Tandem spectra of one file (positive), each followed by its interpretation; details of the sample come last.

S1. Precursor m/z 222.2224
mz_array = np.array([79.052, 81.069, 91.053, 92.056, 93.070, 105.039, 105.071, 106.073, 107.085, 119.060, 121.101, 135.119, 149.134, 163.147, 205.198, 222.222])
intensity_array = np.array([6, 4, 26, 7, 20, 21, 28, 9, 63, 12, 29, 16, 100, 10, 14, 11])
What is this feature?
Composition C15H28N+; not identified further. Retention 5.3 min.
Assigned peaks: 222.222 C15H28N+ (precursor) | 205.198 C15H25+ (NH3 lost) | 149.134 C11H17+ (C4H11N lost) | 121.101 C9H13+ | 107.085 C8H11+ | 105.071 C8H9+ | 93.070 C7H9+ | 91.053 C7H7+ | 81.069 C6H9+

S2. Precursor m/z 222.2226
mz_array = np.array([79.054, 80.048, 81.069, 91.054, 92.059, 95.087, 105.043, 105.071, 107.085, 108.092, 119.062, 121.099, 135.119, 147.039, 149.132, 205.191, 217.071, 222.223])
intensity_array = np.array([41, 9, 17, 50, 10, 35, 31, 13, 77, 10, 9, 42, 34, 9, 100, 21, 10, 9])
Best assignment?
Composition C15H28N+; not identified further. Retention 5.4 min.
Assigned peaks: 222.223 C15H28N+ (precursor) | 149.132 C11H17+ (C4H11N lost) | 135.119 C10H15+ (C5H13N lost) | 107.085 C8H11+ | 105.071 C8H9+ | 95.087 C7H11+ | 91.054 C7H7+ | 81.069 C6H9+ | 79.054 C6H7+

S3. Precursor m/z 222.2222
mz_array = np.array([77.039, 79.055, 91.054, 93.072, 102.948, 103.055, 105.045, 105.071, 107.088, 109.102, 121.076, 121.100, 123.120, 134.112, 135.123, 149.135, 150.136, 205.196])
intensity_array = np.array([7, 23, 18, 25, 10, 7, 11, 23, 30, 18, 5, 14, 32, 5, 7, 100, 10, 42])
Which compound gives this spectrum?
Composition C15H28N+; not identified further. Retention 5.1 min.
Assigned peaks: 205.196 C15H25+ (NH3 lost) | 149.135 C11H17+ (C4H11N lost) | 109.102 C8H13+ | 107.088 C8H11+ | 105.071 C8H9+ | 93.072 C7H9+ | 91.054 C7H7+ | 79.055 C6H7+ | 77.039 C6H5+

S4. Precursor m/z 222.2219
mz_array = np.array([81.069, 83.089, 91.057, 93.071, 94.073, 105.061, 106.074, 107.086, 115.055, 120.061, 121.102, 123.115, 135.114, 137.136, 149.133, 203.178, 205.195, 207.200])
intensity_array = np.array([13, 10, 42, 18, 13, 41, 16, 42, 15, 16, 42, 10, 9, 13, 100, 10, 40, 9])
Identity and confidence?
Composition C15H28N+; not identified further. Retention 5.1 min.
Assigned peaks: 205.195 C15H25+ (NH3 lost) | 149.133 C11H17+ (C4H11N lost) | 121.102 C9H13+ | 107.086 C8H11+ | 93.071 C7H9+ | 81.069 C6H9+

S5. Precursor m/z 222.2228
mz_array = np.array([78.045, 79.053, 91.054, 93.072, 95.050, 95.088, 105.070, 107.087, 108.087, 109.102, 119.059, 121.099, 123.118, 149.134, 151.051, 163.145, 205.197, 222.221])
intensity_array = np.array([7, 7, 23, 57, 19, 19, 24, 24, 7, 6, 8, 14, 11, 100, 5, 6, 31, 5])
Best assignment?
Composition C15H28N+; not identified further. Retention 5.4 min.
Assigned peaks: 222.221 C15H28N+ (precursor) | 205.197 C15H25+ (NH3 lost) | 149.134 C11H17+ (C4H11N lost) | 123.118 C9H15+ (C6H13N lost) | 109.102 C8H13+ | 107.087 C8H11+ | 105.070 C8H9+ | 93.072 C7H9+ | 91.054 C7H7+ | 79.053 C6H7+

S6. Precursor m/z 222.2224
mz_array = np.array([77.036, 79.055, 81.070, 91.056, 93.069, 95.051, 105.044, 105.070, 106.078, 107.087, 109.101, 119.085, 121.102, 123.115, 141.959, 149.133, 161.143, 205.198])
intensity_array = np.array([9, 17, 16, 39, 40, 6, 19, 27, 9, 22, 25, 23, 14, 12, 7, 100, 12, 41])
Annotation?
Composition C15H28N+; not identified further. Retention 5.2 min.
Assigned peaks: 205.198 C15H25+ (NH3 lost) | 149.133 C11H17+ (C4H11N lost) | 121.102 C9H13+ | 119.085 C9H11+ | 109.101 C8H13+ | 107.087 C8H11+ | 105.070 C8H9+ | 93.069 C7H9+ | 91.056 C7H7+ | 81.070 C6H9+ | 79.055 C6H7+

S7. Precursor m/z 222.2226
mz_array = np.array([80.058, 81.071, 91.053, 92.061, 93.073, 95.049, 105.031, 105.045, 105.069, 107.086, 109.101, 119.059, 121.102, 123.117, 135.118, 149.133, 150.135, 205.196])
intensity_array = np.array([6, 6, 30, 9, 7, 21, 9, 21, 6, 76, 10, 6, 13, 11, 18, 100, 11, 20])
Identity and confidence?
Composition C15H28N+; not identified further. Retention 5.2 min.
Assigned peaks: 205.196 C15H25+ (NH3 lost) | 149.133 C11H17+ (C4H11N lost) | 135.118 C10H15+ (C5H13N lost) | 123.117 C9H15+ (C6H13N lost) | 121.102 C9H13+ | 109.101 C8H13+ | 107.086 C8H11+ | 105.069 C8H9+ | 81.071 C6H9+

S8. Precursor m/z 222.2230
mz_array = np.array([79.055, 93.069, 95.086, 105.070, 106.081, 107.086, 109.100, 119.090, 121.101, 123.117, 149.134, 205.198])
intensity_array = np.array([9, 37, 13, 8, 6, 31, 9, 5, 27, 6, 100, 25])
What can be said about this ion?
Composition C15H28N+; not identified further. Retention 5.4 min.
Assigned peaks: 205.198 C15H25+ (NH3 lost) | 149.134 C11H17+ (C4H11N lost) | 123.117 C9H15+ (C6H13N lost) | 121.101 C9H13+ | 109.100 C8H13+ | 107.086 C8H11+ | 105.070 C8H9+ | 95.086 C7H11+ | 93.069 C7H9+ | 79.055 C6H7+

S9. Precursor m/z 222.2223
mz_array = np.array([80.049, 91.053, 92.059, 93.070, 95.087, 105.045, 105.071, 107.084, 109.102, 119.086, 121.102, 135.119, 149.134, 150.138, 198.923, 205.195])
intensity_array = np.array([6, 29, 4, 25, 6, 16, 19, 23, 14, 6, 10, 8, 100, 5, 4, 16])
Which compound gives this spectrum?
Composition C15H28N+; not identified further. Retention 5.2 min.
Assigned peaks: 205.195 C15H25+ (NH3 lost) | 149.134 C11H17+ (C4H11N lost) | 135.119 C10H15+ (C5H13N lost) | 121.102 C9H13+ | 119.086 C9H11+ | 109.102 C8H13+ | 105.071 C8H9+ | 95.087 C7H11+ | 93.070 C7H9+ | 80.049 C5H6N+

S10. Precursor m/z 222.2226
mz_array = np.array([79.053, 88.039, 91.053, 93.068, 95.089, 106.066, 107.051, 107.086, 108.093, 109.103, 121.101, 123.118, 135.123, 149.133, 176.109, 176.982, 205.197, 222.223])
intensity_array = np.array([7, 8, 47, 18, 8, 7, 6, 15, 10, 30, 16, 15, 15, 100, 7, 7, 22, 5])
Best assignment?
Composition C15H28N+; not identified further. Retention 5.3 min.
Assigned peaks: 222.223 C15H28N+ (precursor) | 205.197 C15H25+ (NH3 lost) | 149.133 C11H17+ (C4H11N lost) | 123.118 C9H15+ (C6H13N lost) | 121.101 C9H13+ | 109.103 C8H13+ | 107.086 C8H11+ | 91.053 C7H7+

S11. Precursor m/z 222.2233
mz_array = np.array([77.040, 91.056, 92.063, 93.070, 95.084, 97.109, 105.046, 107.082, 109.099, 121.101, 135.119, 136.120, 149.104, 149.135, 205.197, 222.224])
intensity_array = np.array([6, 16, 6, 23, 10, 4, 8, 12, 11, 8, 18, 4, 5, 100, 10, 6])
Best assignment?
Composition C15H28N+; not identified further. Retention 5.1 min.
Assigned peaks: 222.224 C15H28N+ (precursor) | 205.197 C15H25+ (NH3 lost) | 149.135 C11H17+ (C4H11N lost) | 135.119 C10H15+ (C5H13N lost) | 121.101 C9H13+ | 93.070 C7H9+ | 91.056 C7H7+ | 77.040 C6H5+

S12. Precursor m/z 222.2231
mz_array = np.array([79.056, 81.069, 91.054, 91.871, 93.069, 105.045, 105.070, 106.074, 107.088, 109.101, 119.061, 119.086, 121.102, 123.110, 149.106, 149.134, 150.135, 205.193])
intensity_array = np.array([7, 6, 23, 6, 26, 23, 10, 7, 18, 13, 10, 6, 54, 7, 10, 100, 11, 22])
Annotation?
Composition C15H28N+; not identified further. Retention 5.2 min.
Assigned peaks: 149.134 C11H17+ (C4H11N lost) | 121.102 C9H13+ | 119.086 C9H11+ | 109.101 C8H13+ | 105.070 C8H9+ | 93.069 C7H9+ | 91.054 C7H7+ | 81.069 C6H9+ | 79.056 C6H7+

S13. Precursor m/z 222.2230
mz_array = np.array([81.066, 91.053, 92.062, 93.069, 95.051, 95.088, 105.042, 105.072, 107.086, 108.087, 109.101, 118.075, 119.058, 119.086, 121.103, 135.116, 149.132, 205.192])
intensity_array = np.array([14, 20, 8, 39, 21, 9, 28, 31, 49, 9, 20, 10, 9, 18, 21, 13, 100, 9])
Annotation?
Composition C15H28N+; not identified further. Retention 5.3 min.
Assigned peaks: 149.132 C11H17+ (C4H11N lost) | 121.103 C9H13+ | 119.086 C9H11+ | 109.101 C8H13+ | 107.086 C8H11+ | 105.072 C8H9+ | 93.069 C7H9+ | 91.053 C7H7+

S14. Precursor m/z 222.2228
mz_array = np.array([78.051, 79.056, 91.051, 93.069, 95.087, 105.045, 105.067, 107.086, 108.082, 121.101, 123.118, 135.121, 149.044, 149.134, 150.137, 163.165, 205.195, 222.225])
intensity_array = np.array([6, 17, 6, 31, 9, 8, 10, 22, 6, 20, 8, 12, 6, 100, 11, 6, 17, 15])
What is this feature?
Composition C15H28N+; not identified further. Retention 5.2 min.
Assigned peaks: 222.225 C15H28N+ (precursor) | 205.195 C15H25+ (NH3 lost) | 149.134 C11H17+ (C4H11N lost) | 123.118 C9H15+ (C6H13N lost) | 121.101 C9H13+ | 108.082 C7H10N+ | 107.086 C8H11+ | 95.087 C7H11+ | 93.069 C7H9+ | 79.056 C6H7+

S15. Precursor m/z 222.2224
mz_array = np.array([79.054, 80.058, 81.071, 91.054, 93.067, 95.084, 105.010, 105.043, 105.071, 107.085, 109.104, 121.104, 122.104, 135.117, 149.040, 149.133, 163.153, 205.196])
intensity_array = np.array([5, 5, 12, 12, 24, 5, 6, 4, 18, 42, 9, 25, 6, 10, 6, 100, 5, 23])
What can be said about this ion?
Composition C15H28N+; not identified further. Retention 5.2 min.
Assigned peaks: 205.196 C15H25+ (NH3 lost) | 149.133 C11H17+ (C4H11N lost) | 135.117 C10H15+ (C5H13N lost) | 107.085 C8H11+ | 105.071 C8H9+ | 91.054 C7H7+ | 81.071 C6H9+ | 79.054 C6H7+

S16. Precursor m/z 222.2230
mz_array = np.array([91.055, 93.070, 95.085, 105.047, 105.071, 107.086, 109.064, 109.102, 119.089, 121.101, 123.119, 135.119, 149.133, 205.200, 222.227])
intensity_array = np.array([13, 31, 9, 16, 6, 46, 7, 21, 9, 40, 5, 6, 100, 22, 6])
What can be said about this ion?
Composition C15H28N+; not identified further. Retention 5.3 min.
Assigned peaks: 149.133 C11H17+ (C4H11N lost) | 135.119 C10H15+ (C5H13N lost) | 123.119 C9H15+ (C6H13N lost) | 121.101 C9H13+ | 109.102 C8H13+ | 107.086 C8H11+ | 105.071 C8H9+ | 95.085 C7H11+ | 93.070 C7H9+ | 91.055 C7H7+

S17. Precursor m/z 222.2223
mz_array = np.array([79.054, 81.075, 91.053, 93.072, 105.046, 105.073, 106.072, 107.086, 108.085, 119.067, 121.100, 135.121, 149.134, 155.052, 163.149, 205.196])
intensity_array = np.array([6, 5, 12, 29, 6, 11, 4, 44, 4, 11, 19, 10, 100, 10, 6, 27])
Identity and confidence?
Composition C15H28N+; not identified further. Retention 5.3 min.
Assigned peaks: 205.196 C15H25+ (NH3 lost) | 163.149 C12H19+ (C3H9N lost) | 149.134 C11H17+ (C4H11N lost) | 121.100 C9H13+ | 107.086 C8H11+ | 93.072 C7H9+ | 91.053 C7H7+ | 79.054 C6H7+

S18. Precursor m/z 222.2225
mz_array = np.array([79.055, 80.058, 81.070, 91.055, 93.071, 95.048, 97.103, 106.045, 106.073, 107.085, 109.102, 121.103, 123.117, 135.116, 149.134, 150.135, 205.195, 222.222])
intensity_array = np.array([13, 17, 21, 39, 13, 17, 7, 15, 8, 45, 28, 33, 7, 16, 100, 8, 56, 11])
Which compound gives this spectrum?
Composition C15H28N+; not identified further. Retention 5.4 min.
Assigned peaks: 222.222 C15H28N+ (precursor) | 205.195 C15H25+ (NH3 lost) | 149.134 C11H17+ (C4H11N lost) | 135.116 C10H15+ (C5H13N lost) | 123.117 C9H15+ (C6H13N lost) | 121.103 C9H13+ | 109.102 C8H13+ | 107.085 C8H11+ | 97.103 C7H13+ | 93.071 C7H9+ | 91.055 C7H7+ | 81.070 C6H9+ | 79.055 C6H7+

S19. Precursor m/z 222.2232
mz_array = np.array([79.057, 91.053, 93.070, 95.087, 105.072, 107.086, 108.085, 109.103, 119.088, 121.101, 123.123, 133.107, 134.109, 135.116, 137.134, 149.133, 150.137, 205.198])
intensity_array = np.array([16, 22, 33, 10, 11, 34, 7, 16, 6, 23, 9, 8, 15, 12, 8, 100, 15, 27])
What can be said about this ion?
Composition C15H28N+; not identified further. Retention 5.3 min.
Assigned peaks: 205.198 C15H25+ (NH3 lost) | 149.133 C11H17+ (C4H11N lost) | 137.134 C10H17+ (C5H11N lost) | 135.116 C10H15+ (C5H13N lost) | 121.101 C9H13+ | 109.103 C8H13+ | 107.086 C8H11+ | 105.072 C8H9+ | 95.087 C7H11+ | 93.070 C7H9+ | 91.053 C7H7+

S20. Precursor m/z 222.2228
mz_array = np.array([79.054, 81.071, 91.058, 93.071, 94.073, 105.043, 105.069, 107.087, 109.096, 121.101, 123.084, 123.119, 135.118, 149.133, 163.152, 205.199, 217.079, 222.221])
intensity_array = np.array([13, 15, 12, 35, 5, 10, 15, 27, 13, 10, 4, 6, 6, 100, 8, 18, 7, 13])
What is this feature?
Composition C15H28N+; not identified further. Retention 5.3 min.
Assigned peaks: 222.221 C15H28N+ (precursor) | 205.199 C15H25+ (NH3 lost) | 149.133 C11H17+ (C4H11N lost) | 135.118 C10H15+ (C5H13N lost) | 123.119 C9H15+ (C6H13N lost) | 121.101 C9H13+ | 107.087 C8H11+ | 105.069 C8H9+ | 93.071 C7H9+ | 81.071 C6H9+ | 79.054 C6H7+

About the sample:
Mass spectrometer: Maxis II HD
Sample metadata: material: eicosanoid lipid standards; run type: standard
Title: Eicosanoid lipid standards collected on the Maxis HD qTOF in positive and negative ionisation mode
